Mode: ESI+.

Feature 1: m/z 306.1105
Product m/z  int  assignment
77.0378  6  C6H5+
103.0518  4
115.0525  6  C9H7+
127.0532  3
128.0488  3
129.0542  4  C6H9O3+
140.0472  8
142.0630  4
154.0650  6  C11H8N+
178.0603  4
189.0669  26
190.0693  17
191.0678  6  C11H11O3+
200.0589  9
201.0717  5
214.0632  4
215.0756  4
216.0780  100
217.0856  57  C13H13O3+
218.0905  11
227.0690  4
230.0959  3
Assignment: Ion formula C19H16NO3+; adduct and structure open. (p = 0.98). Retention 1.5 min.

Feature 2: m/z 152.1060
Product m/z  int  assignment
50.0164  30
51.0229  24  C4H3+
54.0304  11
55.9322  6
62.0160  4
63.0215  86  C5H3+
65.0384  100  C5H5+
68.0466  33
78.0433  41
91.0506  22
91.0595  15
Assignment: Ion formula C9H14NO+; adduct and structure open. (p = 1.00). Retention 1.2 min.

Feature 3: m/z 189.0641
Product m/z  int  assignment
50.0136  18
50.9555  7
51.0222  51  C4H3+
63.0221  26  C5H3+
65.0393  100  C5H5+
74.0218  10  C2H4NO2+
74.9348  11
75.0217  18
76.0183  25
77.0384  46  C6H5+
78.0381  12
89.0343  8  C2H5N2O2+
91.0523  7  C7H7+
94.0665  10
102.0356  8
116.0560  2
128.0471  20
Assignment: Ion C10H9N2O2+, likely [M+H]+ of C10H8N2O2; structure open. (p = 0.95). Retention 1.4 min.
Ranked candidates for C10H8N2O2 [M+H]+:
  6-hydroxy-2-phenylpyridazin-3-one, O=c1ccc(O)nn1-c1ccccc1, p=0.18
  2-Acetyl-4(3H)-quinazolinone, CC(=O)c1nc2ccccc2c(=O)[nH]1, p=0.06
  not listed, p=0.76

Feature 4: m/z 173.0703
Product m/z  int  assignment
51.0233  53  C4H3+
52.0178  21  C3H2N+
54.0338  100  C3H4N+
55.9353  9
65.0390  22  C5H5+
74.0137  22
75.0233  16
76.0158  8
77.0382  5  C6H5+
90.0328  4  C6H4N+
91.0394  9
92.0465  17
99.0093  11
105.0331  8  C7H5O+
Assignment: Ion C10H9N2O+, likely [M+H]+ of C10H8N2O; structure open. (p = 0.83). Retention 1.0 min.

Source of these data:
Sample origin: Antarctic bacteria
Acquired on: Agilent QTOF
Medium: M1
Project: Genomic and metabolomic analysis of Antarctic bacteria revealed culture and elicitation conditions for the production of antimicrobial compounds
